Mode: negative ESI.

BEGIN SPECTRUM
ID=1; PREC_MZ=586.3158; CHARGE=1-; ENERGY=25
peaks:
301.2171=100 (C20H29O2-), 526.2935=54 (C27H45NO7P- (loss of C2H4O2)), 257.2276=15 (C19H29-), 242.0794=5 (C7H17NO6P-), 203.1795=3
224.0682=2
END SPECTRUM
lysophosphatidylcholine; LPC 20:5; C28H48NO7P; [M+HCOO]-. Eluted at 1.4 min.

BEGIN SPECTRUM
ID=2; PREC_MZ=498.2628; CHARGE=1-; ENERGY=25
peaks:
301.2172=100 (C20H29O2-), 257.2273=18 (C19H29-), 214.0483=6 (C5H13NO6P-), 203.1805=4 (C15H23-), 196.0377=4
386.2367=2
END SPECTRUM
Lipid: LPE 20:5 (C25H42NO7P, [M-H]-). Eluted at 1.4 min.

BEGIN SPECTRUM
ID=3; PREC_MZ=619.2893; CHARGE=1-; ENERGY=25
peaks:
619.2894=100 (precursor), 152.9950=47 (C3H6O5P-), 303.2330=41 (C20H31O2-), 315.0485=21 (C9H16O10P-), 241.0116=16 (C6H10O8P-)
223.0009=5 (C6H8O7P-), 259.2430=3 (C19H31-), 78.9578=2, 333.0584=2 (C9H18O11P-), 171.0057=2
259.0224=2, 154.8178=1
END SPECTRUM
Level 3: LPI 20:4 | C29H49O12P | [M-H]-. Eluted at 1.4 min.

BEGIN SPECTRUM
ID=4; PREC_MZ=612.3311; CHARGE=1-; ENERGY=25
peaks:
327.2326=100 (C22H31O2-), 552.3093=60 (C29H47NO7P- (loss of C2H4O2)), 283.2428=35 (C21H31-), 242.0795=8 (C7H17NO6P-), 229.1956=5 (C17H25-)
224.0692=2
END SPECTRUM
Lipid: LPC 22:6 (C30H50NO7P, [M+HCOO]-). Eluted at 1.4 min.

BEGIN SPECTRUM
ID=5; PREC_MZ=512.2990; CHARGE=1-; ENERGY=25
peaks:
452.2784=100 (C21H43NO7P- (loss of C2H4O2)), 227.2013=95 (C14H27O2-), 224.0693=7 (C7H15NO5P-), 242.0791=3, 301.2405=2
END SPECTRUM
[M+HCOO]- of LPC 14:0, C22H46NO7P (rule-based lipid annotation). Eluted at 1.5 min.

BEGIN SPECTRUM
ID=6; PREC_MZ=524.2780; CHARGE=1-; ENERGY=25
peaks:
327.2329=100 (C22H31O2-), 283.2430=44 (C21H31-), 524.2781=25 (precursor), 214.0485=11 (C5H13NO6P-), 229.1959=7 (C17H25-)
196.0376=7 (C5H11NO5P-), 140.0109=3, 177.1644=2
END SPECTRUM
LPE 22:6, C27H44NO7P, [M-H]-; lysophosphatidylethanolamine by its class-specific fragments. Eluted at 1.6 min.

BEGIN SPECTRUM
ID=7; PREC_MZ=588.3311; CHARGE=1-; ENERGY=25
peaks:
303.2328=100 (C20H31O2-), 528.3094=40 (C27H47NO7P- (loss of C2H4O2)), 259.2432=4 (C19H31-), 242.0795=4
END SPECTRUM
Lipid: LPC 20:4 (C28H50NO7P, [M+HCOO]-). Eluted at 1.6 min.

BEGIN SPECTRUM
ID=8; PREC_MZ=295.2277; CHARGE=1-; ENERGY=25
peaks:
295.2276=100 (precursor), 277.2171=17 (C18H29O2- (loss of H2O)), 195.1386=8 (C12H19O2-), 171.1019=4 (C9H15O3-), 228.7802=1
277.1816=1
END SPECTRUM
Ion formula C18H31O3-; adduct and structure open. Likely class: Fatty Acyls. Eluted at 1.6 min.

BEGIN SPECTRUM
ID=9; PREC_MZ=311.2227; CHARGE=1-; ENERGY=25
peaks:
311.2229=100 (precursor), 293.2123=30 (C18H29O3- (loss of H2O)), 249.2227=11 (C17H29O- (loss of CH2O3)), 267.2337=3 (C17H31O2- (loss of CO2)), 185.1171=2
293.2495=2, 75.0078=2 (C2H3O3-), 171.1015=2, 96.0157=1, 110.9334=1
203.1286=1, 125.0953=1
END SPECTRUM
C18H31O4-; most likely C18H32O4 as [M-H]-. No structure assigned. Likely class: Fatty Acyls. Eluted at 1.6 min.

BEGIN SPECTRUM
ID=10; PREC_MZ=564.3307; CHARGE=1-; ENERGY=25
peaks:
279.2329=100 (C18H31O2-), 504.3098=52 (C25H47NO7P- (loss of C2H4O2)), 242.0800=3, 224.0691=2
END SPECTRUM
C27H51NO9P-; most likely C26H50NO7P as [M+HCOO]-. No structure assigned. Likely class: Glycerophospholipids. Eluted at 1.6 min.

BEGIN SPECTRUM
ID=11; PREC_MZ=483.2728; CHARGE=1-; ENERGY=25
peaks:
255.2328=100 (C16H31O2-), 483.2724=85 (precursor), 152.9950=15 (C3H6O5P-), 227.0323=7 (C6H12O7P-)
END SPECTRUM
Fragments are those of a lysophosphatidylglycerol. Mass fits LPG 16:0, C22H45O9P, as [M-H]-. Eluted at 1.7 min.

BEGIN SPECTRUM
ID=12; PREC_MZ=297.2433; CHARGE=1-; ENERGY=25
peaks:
297.2432=100 (precursor), 253.2170=10 (C16H29O2- (loss of C2H4O)), 279.2318=2 (C18H31O2- (loss of H2O)), 183.1382=2 (C11H19O2-), 226.8432=1
226.8665=1
END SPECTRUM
Ion formula C18H33O3-; adduct and structure open. Eluted at 1.7 min.

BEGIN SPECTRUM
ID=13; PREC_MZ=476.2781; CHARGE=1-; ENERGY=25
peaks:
279.2328=100 (C18H31O2-), 476.2781=18 (precursor), 196.0376=3, 214.0484=2
END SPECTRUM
C23H43NO7P-; most likely C23H44NO7P as [M-H]-. No structure assigned. Likely class: Glycerophospholipids. Eluted at 1.7 min.

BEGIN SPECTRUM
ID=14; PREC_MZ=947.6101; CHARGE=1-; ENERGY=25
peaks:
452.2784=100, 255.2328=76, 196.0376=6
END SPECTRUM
Unknown. Eluted at 2.0 min.

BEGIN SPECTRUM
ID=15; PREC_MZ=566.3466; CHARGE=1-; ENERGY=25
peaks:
281.2484=100 (C18H33O2-), 506.3249=72 (C25H49NO7P- (loss of C2H4O2)), 224.0688=5 (C7H15NO5P-), 242.0799=2
END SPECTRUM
C27H53NO9P-; most likely C26H52NO7P as [M+HCOO]-. No structure assigned. Likely class: Glycerophospholipids. Eluted at 2.0 min.

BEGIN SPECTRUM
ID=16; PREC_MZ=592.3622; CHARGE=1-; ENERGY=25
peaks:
307.2642=100 (C20H35O2-), 532.3409=78 (C27H51NO7P- (loss of C2H4O2)), 224.0690=6 (C7H15NO5P-), 242.0794=3, 255.2321=3
END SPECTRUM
Level 3: LPC 20:2 | C28H54NO7P | [M+HCOO]-. Eluted at 2.2 min.

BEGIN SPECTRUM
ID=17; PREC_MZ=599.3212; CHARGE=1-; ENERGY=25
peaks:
599.3212=100 (precursor), 283.2642=21 (C18H35O2-), 152.9949=15 (C3H6O5P-), 241.0115=11 (C6H10O8P-), 315.0487=10 (C9H16O10P-)
419.2580=5, 255.2327=2 (C16H31O2-), 124.0059=2, 301.2209=1, 452.2778=1
104.0341=1, 437.2766=1, 149.8276=1, 78.9577=1, 168.0482=1
195.8829=1
END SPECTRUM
Fragments are those of a lysophosphatidylinositol. Mass fits LPI 18:0, C27H53O12P, as [M-H]-. Eluted at 2.2 min.

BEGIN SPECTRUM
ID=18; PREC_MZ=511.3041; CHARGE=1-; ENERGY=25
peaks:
511.3038=100 (precursor), 283.2641=99 (C18H35O2-), 152.9950=15 (C3H6O5P-), 227.0323=8 (C6H12O7P-)
END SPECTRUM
Lipid: LPG 18:0 (C24H49O9P, [M-H]-). Eluted at 2.3 min.

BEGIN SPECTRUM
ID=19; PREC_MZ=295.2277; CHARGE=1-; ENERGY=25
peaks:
295.2276=100 (precursor), 249.2221=5 (C17H29O- (loss of CH2O2)), 141.1276=3 (C9H17O-), 155.1436=1 (C10H19O-), 277.2169=1 (C18H29O2- (loss of H2O))
227.1982=1
END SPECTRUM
Ion formula C18H31O3-; adduct and structure open. Likely class: Fatty Acyls. Eluted at 2.3 min.

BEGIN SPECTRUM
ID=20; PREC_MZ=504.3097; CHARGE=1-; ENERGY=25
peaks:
307.2642=100 (C20H35O2-), 504.3101=40 (precursor), 279.2328=19 (C18H31O2-), 436.2831=17 (C21H43NO6P- (loss of C4H4O)), 196.0374=11 (C5H11NO5P-)
214.0487=2
END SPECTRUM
Fragments are those of a lysophosphatidylethanolamine. Mass fits LPE 20:2, C25H48NO7P, as [M-H]-. Eluted at 2.4 min.

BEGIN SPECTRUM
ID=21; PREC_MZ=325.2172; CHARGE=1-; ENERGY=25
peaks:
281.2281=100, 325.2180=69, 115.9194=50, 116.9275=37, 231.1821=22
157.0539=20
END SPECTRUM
Unassigned. Eluted at 2.4 min.

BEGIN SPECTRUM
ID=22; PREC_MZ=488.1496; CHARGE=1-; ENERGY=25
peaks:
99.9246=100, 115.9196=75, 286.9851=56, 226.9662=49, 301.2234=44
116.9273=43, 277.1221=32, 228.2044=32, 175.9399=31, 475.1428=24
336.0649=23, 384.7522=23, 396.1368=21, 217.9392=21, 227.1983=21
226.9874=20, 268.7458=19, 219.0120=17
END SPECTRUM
No confident match or formula. Eluted at 2.5 min.

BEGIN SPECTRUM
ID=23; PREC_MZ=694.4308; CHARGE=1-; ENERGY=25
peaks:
171.1019=100 (C9H15O3-), 634.4097=68 (C32H61NO9P- (loss of C2H4O2)), 255.2323=38 (C16H31O2-), 480.3088=9 (C23H47NO7P-), 185.1166=5
227.2747=5 (C16H35-), 174.9548=4, 227.2520=3, 166.8393=2, 435.8979=2
END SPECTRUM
Lipid PC 25:1;O (C33H64NO9P, [M+HCOO]-); chains and positions are not fixed. Eluted at 2.5 min.

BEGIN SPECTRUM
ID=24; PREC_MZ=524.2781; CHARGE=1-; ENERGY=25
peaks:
327.2330=100 (C22H31O2-), 283.2418=43, 524.2753=26 (precursor), 214.0483=11 (C5H13NO6P-), 196.0374=8 (C5H11NO5P-)
229.1956=7 (C17H25-), 152.9949=6 (C3H6O5P-), 437.2670=6, 140.0108=3, 78.9578=2
END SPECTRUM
lysophosphatidylethanolamine; LPE 22:6; C27H44NO7P; [M-H]-. Eluted at 2.8 min.

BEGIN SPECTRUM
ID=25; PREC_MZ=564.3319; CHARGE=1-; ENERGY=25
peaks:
279.2331=100 (C18H31O2-), 504.3100=58 (C25H47NO7P- (loss of C2H4O2)), 283.2641=58 (C18H35O2-), 480.3100=45 (C23H47NO7P- (loss of C4H4O2)), 101.0232=25
196.0375=11 (C5H11NO5P-), 279.1983=5, 298.0016=4, 403.1930=4, 242.0802=3
78.9581=3, 224.0677=2, 229.9649=2, 546.2222=2
END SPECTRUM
Level 3: LPC 18:2 | C26H50NO7P | [M+HCOO]-. Eluted at 2.8 min.

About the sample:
Instrument: Thermo Q Exactive Plus Orbitrap
Study design: Hepatic lipidomics in mice tests how overexpressed LBP (LBP knock-in) changes liver lipid composition on normal or 16-week high-fat diet. A second set compares wild-type mice after 24 h fasting with and without 3 h N-acetylcysteine treatment.
Run type: pooled QC
Method: negative mode, reversed phase C18
Sample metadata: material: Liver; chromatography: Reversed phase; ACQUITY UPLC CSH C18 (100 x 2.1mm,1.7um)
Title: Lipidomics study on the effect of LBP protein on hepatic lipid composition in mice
